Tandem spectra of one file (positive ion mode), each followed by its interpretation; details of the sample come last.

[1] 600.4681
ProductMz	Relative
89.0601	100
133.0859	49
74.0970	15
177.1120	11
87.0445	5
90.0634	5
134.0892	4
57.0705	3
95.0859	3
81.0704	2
Polidocanol, CCCCCCCCCCCCOCCOCCOCCOCCOCCOCCOCCOCCOCCO or a close isomer (C30H62O10, [M+NH4]+). Class: Organooxygen compounds. Observed at 9.5 min.
Assigned peaks: 177.1120 = C8H17O4+ | 89.0601 = C4H9O2+ | 87.0445 = C4H7O2+
Possible structures for C30H62O10 [M+NH4]+ (probability): 43% Polidocanol, CCCCCCCCCCCCOCCOCCOCCOCCOCCOCCOCCOCCOCCO | 57% something else

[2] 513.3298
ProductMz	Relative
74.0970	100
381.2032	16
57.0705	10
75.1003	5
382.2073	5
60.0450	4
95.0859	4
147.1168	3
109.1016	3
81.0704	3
Unknown. Observed at 9.5 min.

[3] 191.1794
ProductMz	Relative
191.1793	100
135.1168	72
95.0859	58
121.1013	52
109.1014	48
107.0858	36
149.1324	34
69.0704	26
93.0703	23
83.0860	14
Composition C14H23+; not identified further. May be an in-source fragment. Observed at 9.5 min.
Assigned peaks: 191.1793 = C14H23+ precursor | 149.1324 = C11H17+ loss of C3H6 | 109.1014 = C8H13+ loss of C6H10 | 107.0858 = C8H11+ loss of C6H12 | 95.0859 = C7H11+ loss of C7H12 | 93.0703 = C7H9+ loss of C7H14 | 83.0860 = C6H11+ | 69.0704 = C5H9+

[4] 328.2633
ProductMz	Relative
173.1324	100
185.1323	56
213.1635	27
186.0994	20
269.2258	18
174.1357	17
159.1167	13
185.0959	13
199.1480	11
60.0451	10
Composition C22H34NO+; not identified further. Class: Prenol lipids. Observed at 9.6 min.
Assigned peaks: 269.2258 = C20H29+ loss of C2H5NO | 213.1635 = C16H21+ | 199.1480 = C15H19+ | 185.1323 = C14H17+ | 185.0959 = C13H13O+ | 60.0451 = C2H6NO+

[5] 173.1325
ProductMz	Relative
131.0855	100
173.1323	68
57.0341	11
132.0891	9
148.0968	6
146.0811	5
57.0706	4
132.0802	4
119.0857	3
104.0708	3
Composition C13H17+; not identified further. Observed at 9.6 min.

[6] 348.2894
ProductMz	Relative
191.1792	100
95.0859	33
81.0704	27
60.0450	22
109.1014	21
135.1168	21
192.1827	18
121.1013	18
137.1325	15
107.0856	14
Composition C22H38NO2+; not identified further. Observed at 9.6 min.
Assigned peaks: 191.1792 = C14H23+ | 137.1325 = C10H17+ | 109.1014 = C8H13+ | 107.0856 = C8H11+ | 95.0859 = C7H11+ | 81.0704 = C6H9+ | 60.0450 = C2H6NO+

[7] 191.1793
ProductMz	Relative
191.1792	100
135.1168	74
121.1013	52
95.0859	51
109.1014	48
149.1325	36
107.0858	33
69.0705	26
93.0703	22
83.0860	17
Composition C14H23+; not identified further. Observed at 9.6 min.
Assigned peaks: 191.1792 = C14H23+ precursor | 149.1325 = C11H17+ loss of C3H6 | 109.1014 = C8H13+ loss of C6H10 | 107.0858 = C8H11+ loss of C6H12 | 95.0859 = C7H11+ loss of C7H12 | 93.0703 = C7H9+ loss of C7H14 | 83.0860 = C6H11+ | 69.0705 = C5H9+

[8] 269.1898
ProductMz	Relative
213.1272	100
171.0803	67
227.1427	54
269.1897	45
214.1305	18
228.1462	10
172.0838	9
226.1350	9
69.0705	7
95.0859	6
Composition C19H25O+; not identified further. May be an in-source fragment. Observed at 9.7 min.
Assigned peaks: 269.1897 = C19H25O+ precursor | 227.1427 = C16H19O+ loss of C3H6 | 213.1272 = C15H17O+ loss of C4H8 | 171.0803 = C12H11O+ loss of C7H14 | 95.0859 = C7H11+ | 69.0705 = C5H9+

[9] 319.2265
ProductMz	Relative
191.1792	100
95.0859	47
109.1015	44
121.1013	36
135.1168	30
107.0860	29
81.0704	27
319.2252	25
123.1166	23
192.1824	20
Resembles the [M+H-H2O]+ spectrum of Obeticholic acid (CCC1C(O)C2C3CCC(C(C)CCC(=O)O)C3(C)CCC2C2(C)CCC(O)CC12, m/z 403.3207); the precursor differs by -C6H12. That gives C20H31O3+. Treat the relationship as a lead only. Observed at 9.7 min.
Assigned peaks: 319.2252 = C20H31O3+ precursor | 191.1792 = C14H23+ | 109.1015 = C8H13+ | 107.0860 = C8H11+ | 95.0859 = C7H11+ | 81.0704 = C6H9+

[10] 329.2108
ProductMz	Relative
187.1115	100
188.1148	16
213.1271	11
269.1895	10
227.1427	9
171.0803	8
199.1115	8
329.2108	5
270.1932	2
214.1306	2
Composition C21H29O3+; not identified further. Class: Prenol lipids. Observed at 9.7 min.
Assigned peaks: 329.2108 = C21H29O3+ precursor | 269.1895 = C19H25O+ loss of C2H4O2 | 227.1427 = C16H19O+ | 213.1271 = C15H17O+ | 199.1115 = C14H15O+ | 187.1115 = C13H15O+ | 171.0803 = C12H11O+

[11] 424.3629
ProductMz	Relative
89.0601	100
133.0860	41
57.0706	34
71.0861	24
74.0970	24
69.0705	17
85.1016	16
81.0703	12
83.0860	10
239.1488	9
Composition C22H50NO6+; not identified further. Class: Organooxygen compounds. Observed at 9.7 min.
Assigned peaks: 239.1488 = C10H23O6+ | 85.1016 = C6H13+ | 83.0860 = C6H11+ | 81.0703 = C6H9+ | 71.0861 = C5H11+ | 69.0705 = C5H9+ | 57.0706 = C4H9+

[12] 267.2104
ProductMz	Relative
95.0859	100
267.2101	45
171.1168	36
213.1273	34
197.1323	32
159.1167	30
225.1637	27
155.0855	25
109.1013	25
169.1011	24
Composition C20H27+; not identified further. Observed at 9.7 min.
Assigned peaks: 267.2101 = C20H27+ precursor | 225.1637 = C17H21+ loss of C3H6 | 197.1323 = C15H17+ loss of C5H10 | 171.1168 = C13H15+ loss of C7H12 | 169.1011 = C13H13+ loss of C7H14 | 155.0855 = C12H11+ | 109.1013 = C8H13+ | 95.0859 = C7H11+

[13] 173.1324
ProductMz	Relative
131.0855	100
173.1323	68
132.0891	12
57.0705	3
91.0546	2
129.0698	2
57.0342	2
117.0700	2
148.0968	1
Composition C13H17+; not identified further. Observed at 9.8 min.

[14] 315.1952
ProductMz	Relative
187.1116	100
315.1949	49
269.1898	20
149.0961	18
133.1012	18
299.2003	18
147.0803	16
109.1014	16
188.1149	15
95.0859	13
Composition C20H27O3+; not identified further. Class: Prenol lipids. Observed at 9.8 min.
Assigned peaks: 315.1949 = C20H27O3+ precursor | 269.1898 = C19H25O+ loss of CH2O2 | 187.1116 = C13H15O+ | 149.0961 = C10H13O+ | 147.0803 = C10H11O+ | 109.1014 = C8H13+ | 95.0859 = C7H11+

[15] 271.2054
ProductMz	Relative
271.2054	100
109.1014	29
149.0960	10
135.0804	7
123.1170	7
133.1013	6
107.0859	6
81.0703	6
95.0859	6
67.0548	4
Composition C19H27O+; not identified further. Observed at 9.8 min.
Assigned peaks: 271.2054 = C19H27O+ precursor | 149.0960 = C10H13O+ | 135.0804 = C9H11O+ | 109.1014 = C8H13+ | 107.0859 = C8H11+ | 95.0859 = C7H11+ | 81.0703 = C6H9+ | 67.0548 = C5H7+

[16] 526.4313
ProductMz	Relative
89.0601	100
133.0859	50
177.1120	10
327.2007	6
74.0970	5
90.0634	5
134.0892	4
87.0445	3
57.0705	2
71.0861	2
Ion C27H60NO8+, likely [M+NH4]+ of C27H56O8; structure open. Class: Organooxygen compounds. Observed at 9.8 min.
Assigned peaks: 327.2007 = C14H31O8+
Possible structures for C27H56O8 [M+NH4]+ (probability): 19% CCCCCCCCCCCCCOCCOCCOCCOCCOCCOCCOCCO | 10% CCCCCCCCCCCC(C)OCCOCCOCCOCCOCCOCCOCCO (in silico) | 71% something else

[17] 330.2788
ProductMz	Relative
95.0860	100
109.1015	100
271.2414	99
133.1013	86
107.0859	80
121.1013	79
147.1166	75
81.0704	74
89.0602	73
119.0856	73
Composition C22H36NO+; not identified further. Observed at 9.8 min.
Assigned peaks: 271.2414 = C20H31+ loss of C2H5NO | 119.0856 = C9H11+ | 109.1015 = C8H13+ | 107.0859 = C8H11+ | 95.0860 = C7H11+ | 81.0704 = C6H9+

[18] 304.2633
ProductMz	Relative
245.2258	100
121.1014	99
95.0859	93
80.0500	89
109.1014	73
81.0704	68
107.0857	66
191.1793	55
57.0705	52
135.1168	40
Composition C20H34NO+; not identified further. Observed at 9.8 min.
Assigned peaks: 245.2258 = C18H29+ loss of C2H5NO | 191.1793 = C14H23+ | 109.1014 = C8H13+ | 107.0857 = C8H11+ | 95.0859 = C7H11+ | 81.0704 = C6H9+ | 80.0500 = C5H6N+ | 57.0705 = C4H9+

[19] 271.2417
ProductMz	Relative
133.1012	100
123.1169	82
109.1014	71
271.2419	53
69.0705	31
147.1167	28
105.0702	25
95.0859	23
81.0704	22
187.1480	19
Composition C20H31+; not identified further. Observed at 9.8 min.
Assigned peaks: 271.2419 = C20H31+ precursor | 187.1480 = C14H19+ loss of C6H12 | 109.1014 = C8H13+ | 105.0702 = C8H9+ | 95.0859 = C7H11+ | 81.0704 = C6H9+ | 69.0705 = C5H9+

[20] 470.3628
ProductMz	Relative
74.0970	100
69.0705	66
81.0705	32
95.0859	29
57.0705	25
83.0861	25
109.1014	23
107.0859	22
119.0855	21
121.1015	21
Composition C30H48NO3+; not identified further. Observed at 9.9 min.
Assigned peaks: 119.0855 = C9H11+ | 109.1014 = C8H13+ | 107.0859 = C8H11+ | 95.0859 = C7H11+ | 83.0861 = C6H11+ | 81.0705 = C6H9+ | 74.0970 = C4H12N+ | 69.0705 = C5H9+ | 57.0705 = C4H9+

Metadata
Source given for the study: environmental samples
Mass spectrometer: Q Exactive HF
Preparation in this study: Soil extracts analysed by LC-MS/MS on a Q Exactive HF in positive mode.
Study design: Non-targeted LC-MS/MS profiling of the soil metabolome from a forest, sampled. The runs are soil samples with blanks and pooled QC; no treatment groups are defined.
Material: forest soil
Setting: forest
Method: positive mode LC-MS/MS, Q Exactive HF
Title: Tuebingen Forest Soil Meta-Metabolome
